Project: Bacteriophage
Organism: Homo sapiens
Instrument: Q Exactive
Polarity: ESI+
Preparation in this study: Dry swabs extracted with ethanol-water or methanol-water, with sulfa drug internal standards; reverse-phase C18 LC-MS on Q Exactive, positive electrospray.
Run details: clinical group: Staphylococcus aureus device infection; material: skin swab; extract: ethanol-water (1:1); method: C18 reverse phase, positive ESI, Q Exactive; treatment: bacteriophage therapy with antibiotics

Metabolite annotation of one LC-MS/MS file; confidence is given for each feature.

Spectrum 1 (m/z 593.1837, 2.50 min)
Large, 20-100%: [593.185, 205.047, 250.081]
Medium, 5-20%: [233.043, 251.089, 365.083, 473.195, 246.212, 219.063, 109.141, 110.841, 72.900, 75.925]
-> Likely formula C26H34O14 ([M+Na]+, ion C26H34NaO14+).
Structure candidates for C26H34O14 [M+Na]+, most likely first: COc1cc(C(=O)OCC2OC(Oc3c(OC)cc(CC(O)CO)cc3OC)C(O)C(O)C2O)cc(OC)c1O (in silico): 0.11; not listed: 0.89
Annotated peaks: 205.047 C9H10NaO4+; 219.063 C10H12NaO4+; 233.043 C10H10NaO5+; 250.081 C11H15NaO5+•; 251.089 C11H16NaO5+; 365.083 C15H18NaO9+; 593.185 C26H34NaO14+ (precursor)

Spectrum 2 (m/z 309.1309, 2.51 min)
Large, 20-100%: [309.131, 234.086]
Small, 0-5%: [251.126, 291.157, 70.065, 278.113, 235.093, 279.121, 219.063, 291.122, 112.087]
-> Likely formula C14H22O6 ([M+Na]+, ion C14H22NaO6+).
Structure candidates for C14H22O6 [M+Na]+, most likely first: COc1cc(CCCO)cc(OC)c1OC(CO)CO: 0.48; not listed: 0.52
Annotated peaks: 234.086 C11H15NaO4+•; 235.093 C11H16NaO4+ (loss of C3H6O2); 251.126 C12H20NaO4+ (loss of C2H2O2); 279.121 C13H20NaO5+ (loss of CH2O); 309.131 C14H22NaO6+ (precursor)

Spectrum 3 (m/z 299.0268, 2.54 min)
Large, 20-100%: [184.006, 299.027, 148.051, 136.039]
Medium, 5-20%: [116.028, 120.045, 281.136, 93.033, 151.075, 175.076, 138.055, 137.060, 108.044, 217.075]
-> Likely formula C10H10N4O3S2 ([M+H]+, ion C10H11N4O3S2+).
Structure candidates for C10H10N4O3S2 [M+H]+, most likely first: Cc1nnc(NS(=O)(=O)c2ccc(NC=O)cc2)s1 (in silico): 0.22; not listed: 0.78
Annotated peaks: 93.033 C6H5O+; 108.044 C6H6NO+; 116.028 C3H6N3S+; 120.045 C7H6NO+; 136.039 C7H6NO2+; 137.060 C8H9O2+; 138.055 C7H8NO2+; 148.051 C7H6N3O+; 184.006 C7H6NO3S+; 299.027 C10H11N4O3S2+ (precursor)

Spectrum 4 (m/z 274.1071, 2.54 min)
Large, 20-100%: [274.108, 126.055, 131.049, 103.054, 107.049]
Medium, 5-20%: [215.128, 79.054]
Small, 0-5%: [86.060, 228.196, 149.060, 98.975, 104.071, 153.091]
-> Composition C15H16NO4+; not identified further.
Structure candidates for C15H15NO4 [M+H]+, most likely first: Cc1cc(O)cc(=O)n1C(Cc1ccccc1)C(=O)O: 0.18; Cc1c(O)c(=O)ccn1C(Cc1ccccc1)C(=O)O: 0.16; not listed: 0.66
Annotated peaks: 79.054 C6H7+; 86.060 C4H8NO+; 103.054 C8H7+; 107.049 C7H7O+; 126.055 C6H8NO2+; 131.049 C9H7O+; 149.060 C9H9O2+; 274.108 C15H16NO4+ (precursor)

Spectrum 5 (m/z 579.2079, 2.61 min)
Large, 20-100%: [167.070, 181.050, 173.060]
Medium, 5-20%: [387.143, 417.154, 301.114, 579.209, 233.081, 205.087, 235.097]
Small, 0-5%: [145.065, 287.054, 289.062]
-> Composition C28H35O13+; not identified further.
Structure candidates for C28H36O14 [M+H-H2O]+, most likely first: COc1cc(C2OCC3(OC4OC(CO)C(O)C(O)C4O)C(c4cc(OC)c(O)c(OC)c4)OCC23)cc(OC)c1O: 0.15; not listed: 0.85
Annotated peaks: 145.065 C10H9O+; 167.070 C9H11O3+; 173.060 C11H9O2+; 181.050 C9H9O4+; 205.087 C12H13O3+; 233.081 C13H13O4+; 235.097 C13H15O4+; 301.114 C10H21O10+; 387.143 C21H23O7+; 417.154 C22H25O8+; 579.209 C28H35O13+ (precursor)

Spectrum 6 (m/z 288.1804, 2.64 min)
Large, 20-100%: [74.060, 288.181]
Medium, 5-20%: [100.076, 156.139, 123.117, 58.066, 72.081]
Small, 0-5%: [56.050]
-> Likely formula C14H25NO5 ([M+H]+, ion C14H26NO5+).
Structure candidates for C14H25NO5 [M+H]+, most likely first: COC(=O)CCC(=O)OC1CC(C)(C)N(O)C(C)(C)C1: 0.16; CC1(C)CC(OC(=O)CCCC(=O)O)CC(C)(C)N1O (in silico): 0.11; CC(CC(=O)O)C(=O)OC1CC(C)(C)N(O)C(C)(C)C1: 0.04; not listed: 0.69
Annotated peaks: 58.066 C3H8N+; 72.081 C4H10N+; 74.060 C3H8NO+; 100.076 C5H10NO+; 123.117 C9H15+; 156.139 C9H18NO+; 288.181 C14H26NO5+ (precursor)

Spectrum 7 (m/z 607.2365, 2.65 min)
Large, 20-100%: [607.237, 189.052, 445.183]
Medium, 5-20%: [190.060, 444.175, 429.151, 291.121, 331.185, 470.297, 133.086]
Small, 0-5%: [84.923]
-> Likely formula C28H40O13 ([M+Na]+, ion C28H40NaO13+). Likely class: Lignan glycosides.
Structure candidates for C28H40O13 [M+Na]+, most likely first: COc1cc(CC(CO)C(CO)Cc2cc(OC)c(OC3OC(CO)C(O)C(O)C3O)c(OC)c2)cc(OC)c1O: 0.45; COCC(Cc1cc(OC)c(O)c(OC)c1)C(COC1OC(CO)C(O)C(O)C1O)Cc1cc(O)c(O)c(OC)c1: 0.04; COc1cc(CC(CO)C(COC2OC(CO)C(O)C(O)C2O)Cc2cc(OC)c(O)c(OC)c2)cc(OC)c1O: 0.03; not listed: 0.48
Annotated peaks: 133.086 C6H13O3+; 189.052 C9H10NaO3+; 190.060 C9H11NaO3+•; 291.121 C14H20NaO5+; 429.151 C21H26NaO8+; 445.183 C22H30NaO8+; 607.237 C28H40NaO13+ (precursor)

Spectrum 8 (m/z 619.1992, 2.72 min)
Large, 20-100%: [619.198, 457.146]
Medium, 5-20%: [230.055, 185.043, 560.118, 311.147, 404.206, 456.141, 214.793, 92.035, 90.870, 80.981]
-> Likely formula C28H36O14 ([M+Na]+, ion C28H36NaO14+).
Structure candidates for C28H36O14 [M+Na]+, most likely first: COc1cc(C=CCO)cc(OC)c1OC(CO)C(=O)c1cc(OC)c(OC2OC(CO)C(O)C(O)C2O)c(OC)c1 (in silico): 0.17; COc1cc(C(=O)C2COC(c3cc(OC)c(OC4OC(CO)C(O)C(O)C4O)c(OC)c3)C2CO)cc(OC)c1O: 0.04; COc1cc(C2OCC(C(=O)c3c(OC)cc(OC4OC(CO)C(O)C(O)C4O)cc3OC)C2CO)cc(OC)c1O: 0.03; not listed: 0.76
Annotated peaks: 185.043 C6H10NaO5+; 230.055 C11H11NaO4+•; 311.147 C14H24NaO6+; 457.146 C22H26NaO9+; 619.198 C28H36NaO14+ (precursor)

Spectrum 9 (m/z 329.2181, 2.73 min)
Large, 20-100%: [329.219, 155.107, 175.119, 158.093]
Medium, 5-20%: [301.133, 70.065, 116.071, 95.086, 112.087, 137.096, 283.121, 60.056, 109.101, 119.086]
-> Level 3: related to the [M+H]+ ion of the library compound, CCCC=CC(=O)NC(CCCNC(=N)N)C(=O)O, with +C3H6O (+58.0419 Da). Likely C15H28N4O4, observed as [M+H]+. Treat the relationship as a lead only.
Annotated peaks: 70.065 C4H8N+; 112.087 C5H10N3+; 116.071 C5H10NO2+; 137.096 C9H13O+; 155.107 C9H15O2+; 158.093 C6H12N3O2+; 175.119 C6H15N4O2+; 329.219 C15H29N4O4+ (precursor)

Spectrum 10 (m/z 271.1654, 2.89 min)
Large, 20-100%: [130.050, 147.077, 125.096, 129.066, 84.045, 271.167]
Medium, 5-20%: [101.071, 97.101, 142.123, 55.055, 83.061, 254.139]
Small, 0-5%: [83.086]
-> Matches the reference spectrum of FA 8:1 amide of glutamine: C13H22N2O4, ion [M+H]+.
Annotated peaks: 55.055 C4H7+; 83.061 C4H7N2+; 83.086 C6H11+; 84.045 C4H6NO+; 97.101 C7H13+; 101.071 C4H9N2O+; 125.096 C8H13O+; 129.066 C5H9N2O2+; 130.050 C5H8NO3+; 142.123 C8H16NO+; 147.077 C5H11N2O3+; 254.139 C13H20NO4+ (loss of NH3); 271.167 C13H23N2O4+ (precursor)

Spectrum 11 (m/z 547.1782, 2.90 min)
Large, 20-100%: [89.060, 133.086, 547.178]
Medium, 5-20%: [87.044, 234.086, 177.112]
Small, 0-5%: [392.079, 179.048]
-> Likely formula C25H32O12 ([M+Na]+, ion C25H32NaO12+).
Structure candidates for C25H32O12 [M+Na]+, most likely first: COc1cc(C(=O)OCC2OC(Oc3c(OC)cc(CCCO)cc3OC)C(O)C(O)C2O)ccc1O (in silico): 0.21; not listed: 0.79
Annotated peaks: 87.044 C4H7O2+; 89.060 C4H9O2+; 133.086 C6H13O3+; 177.112 C8H17O4+; 547.178 C25H32NaO12+ (precursor)

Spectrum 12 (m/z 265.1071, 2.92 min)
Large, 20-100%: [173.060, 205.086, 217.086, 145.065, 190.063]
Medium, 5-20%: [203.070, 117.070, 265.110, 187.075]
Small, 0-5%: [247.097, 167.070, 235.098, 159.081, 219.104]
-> Composition C14H17O5+; not identified further.
Annotated peaks: 117.070 C9H9+; 145.065 C10H9O+; 167.070 C9H11O3+ (loss of C5H6O2); 173.060 C11H9O2+ (loss of C3H8O3); 187.075 C12H11O2+ (loss of C2H6O3); 190.063 C11H10O3+•; 203.070 C12H11O3+ (loss of C2H6O2); 205.086 C12H13O3+ (loss of C2H4O2); 217.086 C13H13O3+ (loss of CH4O2); 247.097 C14H15O4+ (loss of H2O); 265.110 C14H17O5+ (precursor)

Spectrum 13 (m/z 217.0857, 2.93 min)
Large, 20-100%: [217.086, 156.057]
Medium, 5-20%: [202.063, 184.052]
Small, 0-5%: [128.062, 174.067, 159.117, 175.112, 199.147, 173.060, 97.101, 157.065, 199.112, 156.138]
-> Composition C13H13O3+; not identified further.
Annotated peaks: 156.057 C11H8O+•; 173.060 C11H9O2+ (loss of C2H4O); 184.052 C12H8O2+•; 202.063 C12H10O3+•; 217.086 C13H13O3+ (precursor)

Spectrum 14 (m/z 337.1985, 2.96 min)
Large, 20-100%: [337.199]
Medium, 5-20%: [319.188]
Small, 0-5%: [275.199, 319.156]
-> Composition C17H30NaO5+; not identified further.
Annotated peaks: 275.199 C16H28NaO2+ (loss of CH2O3); 319.188 C17H28NaO4+ (loss of H2O); 337.199 C17H30NaO5+ (precursor)

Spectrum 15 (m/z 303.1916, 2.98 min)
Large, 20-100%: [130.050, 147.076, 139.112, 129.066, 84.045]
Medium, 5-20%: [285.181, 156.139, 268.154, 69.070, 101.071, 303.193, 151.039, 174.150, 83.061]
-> Likely formula C14H26N2O5 ([M+H]+, ion C14H27N2O5+).
Annotated peaks: 69.070 C5H9+; 83.061 C4H7N2+; 84.045 C4H6NO+; 101.071 C4H9N2O+; 129.066 C5H9N2O2+; 130.050 C5H8NO3+; 139.112 C9H15O+; 147.076 C5H11N2O3+; 151.039 C8H7O3+; 156.139 C9H18NO+; 174.150 C9H20NO2+; 268.154 C14H22NO4+ (loss of H2O + NH3); 285.181 C14H25N2O4+ (loss of H2O); 303.193 C14H27N2O5+ (precursor)

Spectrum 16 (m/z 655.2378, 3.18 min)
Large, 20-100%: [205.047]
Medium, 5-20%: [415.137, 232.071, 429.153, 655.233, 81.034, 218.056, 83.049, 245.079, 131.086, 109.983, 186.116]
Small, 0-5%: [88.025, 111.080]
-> Likely formula C32H40O13 ([M+Na]+, ion C32H40NaO13+).
Structure candidates for C32H40O13 [M+Na]+, most likely first: COc1cc(C(O)C(CO)Oc2c(OC)cc(C(O)C(CO)Oc3c(OC)cc(C=CCO)cc3OC)cc2OC)ccc1O (in silico): 0.08; COc1cc(C(O)C(CO)Oc2c(OC)cc(C=CCO)cc2OC)ccc1OC(CO)C(O)c1cc(OC)c(O)c(OC)c1 (in silico): 0.03; not listed: 0.89
Annotated peaks: 81.034 C5H5O+; 83.049 C5H7O+; 111.080 C7H11O+; 131.086 C10H11+; 205.047 C9H10NaO4+; 232.071 C11H13NaO4+•; 245.079 C12H14NaO4+; 415.137 C20H24NaO8+; 655.233 C32H40NaO13+ (precursor)

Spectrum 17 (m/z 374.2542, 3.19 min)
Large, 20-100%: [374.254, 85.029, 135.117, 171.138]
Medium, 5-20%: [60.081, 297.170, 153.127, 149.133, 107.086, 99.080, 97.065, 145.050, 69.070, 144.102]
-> Lipid: CAR 12:1;O2 (C19H35NO6, [M+H]+).
Annotated peaks: 60.081 C3H10N+; 69.070 C5H9+; 85.029 C4H5O2+; 97.065 C6H9O+; 99.080 C6H11O+; 107.086 C8H11+; 135.117 C10H15+; 144.102 C7H14NO2+; 145.050 C6H9O4+; 149.133 C11H17+; 153.127 C10H17O+; 171.138 C10H19O2+; 297.170 C16H25O5+ (loss of C3H11NO); 374.254 C19H36NO6+ (precursor)

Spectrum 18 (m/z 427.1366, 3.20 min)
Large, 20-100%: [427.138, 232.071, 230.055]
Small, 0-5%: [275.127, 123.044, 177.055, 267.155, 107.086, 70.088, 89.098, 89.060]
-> Likely formula C21H24O8 ([M+Na]+, ion C21H24NaO8+).
Structure candidates for C21H24O8 [M+Na]+, most likely first: armaosigenin, COc1cc(C(O)C(CO)Oc2c(OC)cc(C=CC=O)cc2OC)ccc1O: 0.06; COC(=O)C=Cc1ccc(OC(CO)C(O)c2ccc(O)c(OC)c2)c(OC)c1: 0.04; not listed: 0.90
Annotated peaks: 89.060 C4H9O2+; 107.086 C8H11+; 123.044 C7H7O2+; 177.055 C10H9O3+; 230.055 C11H11NaO4+•; 232.071 C11H13NaO4+•; 275.127 C16H19O4+; 427.138 C21H24NaO8+ (precursor)

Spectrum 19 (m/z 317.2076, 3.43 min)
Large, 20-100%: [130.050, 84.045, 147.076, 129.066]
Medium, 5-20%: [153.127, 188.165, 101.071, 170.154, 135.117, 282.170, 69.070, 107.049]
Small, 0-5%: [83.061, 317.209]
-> Likely formula C15H28N2O5 ([M+H]+, ion C15H29N2O5+). Likely class: Carboxylic acids and derivatives.
Structure candidates for C15H28N2O5 [M+H]+, most likely first: 3-hydroxydecanoyl glutamine, CCCCCCCC(O)CC(=O)NC(CCC(N)=O)C(=O)O (in silico): 0.12; NC(=O)CCC(NC(=O)CCCCCCCCCO)C(=O)O (in silico): 0.03; not listed: 0.85
Annotated peaks: 69.070 C5H9+; 83.061 C4H7N2+; 84.045 C4H6NO+; 101.071 C4H9N2O+; 107.049 C7H7O+; 129.066 C5H9N2O2+; 130.050 C5H8NO3+; 135.117 C10H15+; 147.076 C5H11N2O3+; 153.127 C10H17O+; 170.154 C10H20NO+; 188.165 C10H22NO2+; 282.170 C15H24NO4+ (loss of H2O + NH3); 317.209 C15H29N2O5+ (precursor)

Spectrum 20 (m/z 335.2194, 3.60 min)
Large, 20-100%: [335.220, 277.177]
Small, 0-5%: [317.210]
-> Likely formula C18H32O4 ([M+Na]+, ion C18H32NaO4+).
Annotated peaks: 277.177 C15H26NaO3+ (loss of C3H6O); 317.210 C18H30NaO3+ (loss of H2O); 335.220 C18H32NaO4+ (precursor)

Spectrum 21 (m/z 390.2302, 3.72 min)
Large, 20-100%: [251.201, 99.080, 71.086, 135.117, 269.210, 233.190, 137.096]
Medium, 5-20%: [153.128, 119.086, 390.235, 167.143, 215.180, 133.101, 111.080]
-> Composition C19H36NO5S+; not identified further.
Annotated peaks: 71.086 C5H11+; 99.080 C6H11O+; 111.080 C7H11O+; 119.086 C9H11+; 133.101 C10H13+; 135.117 C10H15+; 137.096 C9H13O+; 153.128 C10H17O+; 167.143 C11H19O+; 215.180 C16H23+; 233.190 C16H25O+; 251.201 C16H27O2+; 269.210 C16H29O3+; 390.235 C19H36NO5S+ (precursor)

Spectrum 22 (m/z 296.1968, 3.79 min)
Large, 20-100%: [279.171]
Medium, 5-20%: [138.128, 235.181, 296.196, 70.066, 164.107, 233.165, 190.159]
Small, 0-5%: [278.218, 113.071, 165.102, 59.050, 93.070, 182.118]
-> Likely formula C15H25N3O3 ([M+H]+, ion C15H26N3O3+).
Annotated peaks: 70.066 C4H8N+; 113.071 C5H9N2O+; 138.128 C9H16N+; 164.107 C10H14NO+; 190.159 C13H20N+; 233.165 C14H21N2O+ (loss of CH5NO2); 235.181 C14H23N2O+ (loss of CH3NO2); 279.171 C15H23N2O3+ (loss of NH3); 296.196 C15H26N3O3+ (precursor)

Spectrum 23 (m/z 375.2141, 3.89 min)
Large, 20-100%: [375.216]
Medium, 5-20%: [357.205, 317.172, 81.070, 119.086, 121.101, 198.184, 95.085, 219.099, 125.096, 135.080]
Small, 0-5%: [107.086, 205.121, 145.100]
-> Likely formula C20H32O5 ([M+Na]+, ion C20H32NaO5+).
Structure candidates for C20H32O5 [M+Na]+, most likely first: Neorustmicin D, CCC1OC(=O)C(C)C(O)C(=O)CC(C)=CC(C)C(O)C(C)=CC1C: 0.22; Thromboxane A2, CCCCCC(O)C=CC1OC2CC(O2)C1CC=CCCCC(=O)O: 0.15; PGI2, CCCCCC(O)C=CC1C(O)CC2OC(=CCCCC(=O)O)CC21: 0.08; Neorustmicin C, CCC1OC(=O)C(C)C(O)C(C)=CC(=O)CC(C)C(O)C(C)=CC1C: 0.08; not listed: 0.47
Annotated peaks: 81.070 C6H9+; 95.085 C7H11+; 107.086 C8H11+; 119.086 C9H11+; 121.101 C9H13+; 125.096 C8H13O+; 135.080 C9H11O+; 219.099 C11H16NaO3+; 317.172 C17H26NaO4+ (loss of C3H6O); 357.205 C20H30NaO4+ (loss of H2O); 375.216 C20H32NaO5+ (precursor)

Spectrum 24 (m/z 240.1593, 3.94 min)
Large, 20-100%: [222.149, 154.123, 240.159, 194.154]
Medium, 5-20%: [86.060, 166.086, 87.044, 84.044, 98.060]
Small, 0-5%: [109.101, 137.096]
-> Composition C13H22NO3+; not identified further.
Annotated peaks: 84.044 C4H6NO+; 86.060 C4H8NO+; 87.044 C4H7O2+; 98.060 C5H8NO+; 109.101 C8H13+; 137.096 C9H13O+; 154.123 C9H16NO+ (loss of C4H6O2); 166.086 C9H12NO2+ (loss of C4H10O); 194.154 C12H20NO+ (loss of CH2O2); 222.149 C13H20NO2+ (loss of H2O); 240.159 C13H22NO3+ (precursor)

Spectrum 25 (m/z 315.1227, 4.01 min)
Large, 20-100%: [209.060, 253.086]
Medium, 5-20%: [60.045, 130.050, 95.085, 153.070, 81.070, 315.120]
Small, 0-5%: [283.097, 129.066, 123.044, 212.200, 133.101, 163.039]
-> Likely formula C18H18O5 ([M+H]+, ion C18H19O5+). Likely class: Benzene and substituted derivatives.
Structure candidates for C18H18O5 [M+H]+, most likely first: O=C(OCCOCCO)c1ccc(C(=O)c2ccccc2)cc1 (in silico): 0.13; not listed: 0.87
Annotated peaks: 81.070 C6H9+; 95.085 C7H11+; 123.044 C7H7O2+; 153.070 C12H9+; 209.060 C14H9O2+; 253.086 C16H13O3+ (loss of C2H6O2); 283.097 C17H15O4+ (loss of CH4O); 315.120 C18H19O5+ (precursor)

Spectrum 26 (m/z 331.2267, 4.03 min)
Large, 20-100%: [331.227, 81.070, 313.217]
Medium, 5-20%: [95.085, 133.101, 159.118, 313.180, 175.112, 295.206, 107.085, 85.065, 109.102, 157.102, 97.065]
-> Composition C21H31O3+; not identified further. Likely class: Steroids and steroid derivatives.
Annotated peaks: 81.070 C6H9+; 85.065 C5H9O+; 95.085 C7H11+; 97.065 C6H9O+; 107.085 C8H11+; 109.102 C8H13+; 133.101 C10H13+; 157.102 C12H13+; 159.118 C12H15+; 175.112 C12H15O+; 295.206 C21H27O+ (loss of 2 H2O); 313.217 C21H29O2+ (loss of H2O); 331.227 C21H31O3+ (precursor)

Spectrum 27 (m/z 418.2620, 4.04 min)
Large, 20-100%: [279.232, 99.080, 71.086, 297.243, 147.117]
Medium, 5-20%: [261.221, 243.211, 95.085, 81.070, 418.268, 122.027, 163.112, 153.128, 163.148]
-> Composition C21H40NO5S+; not identified further.
Annotated peaks: 71.086 C5H11+; 81.070 C6H9+; 95.085 C7H11+; 99.080 C6H11O+; 122.027 C3H8NO2S+; 147.117 C11H15+; 153.128 C10H17O+; 163.112 C11H15O+; 163.148 C12H19+; 243.211 C18H27+; 261.221 C18H29O+; 279.232 C18H31O2+; 297.243 C18H33O3+

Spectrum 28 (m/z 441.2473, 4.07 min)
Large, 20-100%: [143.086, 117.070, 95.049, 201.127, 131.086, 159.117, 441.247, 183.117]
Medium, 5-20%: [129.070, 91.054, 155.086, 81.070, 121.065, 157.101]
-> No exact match. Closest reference: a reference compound, C=CC1(C)CC(OC(=O)C(=C)C(O)CO)C(C(=C)C(=O)OC)C(O)C1C(=C)CO ([M+H]+ 411.2013), shifted by +30.0470 (+C2H6). Likely C23H36O8, observed as [M+H]+. The scaffold is a hypothesis.
Annotated peaks: 81.070 C6H9+; 91.054 C7H7+; 95.049 C6H7O+; 117.070 C9H9+; 121.065 C8H9O+; 129.070 C10H9+; 131.086 C10H11+; 143.086 C11H11+; 155.086 C12H11+; 157.101 C12H13+; 159.117 C12H15+; 183.117 C14H15+; 201.127 C14H17O+; 441.247 C23H37O8+ (precursor)

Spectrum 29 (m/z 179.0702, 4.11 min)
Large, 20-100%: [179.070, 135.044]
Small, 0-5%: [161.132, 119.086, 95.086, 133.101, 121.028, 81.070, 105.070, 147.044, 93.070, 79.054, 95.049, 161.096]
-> Composition C10H11O3+; not identified further.
Annotated peaks: 81.070 C6H9+ (loss of C4H2O3); 93.070 C7H9+ (loss of C3H2O3); 95.086 C7H11+ (loss of C3O3); 105.070 C8H9+ (loss of C2H2O3); 121.028 C7H5O2+ (loss of C3H6O); 135.044 C8H7O2+ (loss of C2H4O); 147.044 C9H7O2+ (loss of CH4O); 179.070 C10H11O3+ (precursor)

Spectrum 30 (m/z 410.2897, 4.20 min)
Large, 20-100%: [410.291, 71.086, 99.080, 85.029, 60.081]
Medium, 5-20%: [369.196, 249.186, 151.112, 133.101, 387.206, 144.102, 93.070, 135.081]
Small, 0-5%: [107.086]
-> Fragments are those of a acylcarnitine. Mass fits CAR 16:3;O, C23H39NO5, as [M+H]+. The places of the oxygens and of any double bond are not determined.
Annotated peaks: 60.081 C3H10N+; 71.086 C5H11+; 85.029 C4H5O2+; 93.070 C7H9+; 99.080 C6H11O+; 107.086 C8H11+; 133.101 C10H13+; 135.081 C9H11O+; 144.102 C7H14NO2+; 151.112 C10H15O+; 249.186 C16H25O2+; 410.291 C23H40NO5+ (precursor)
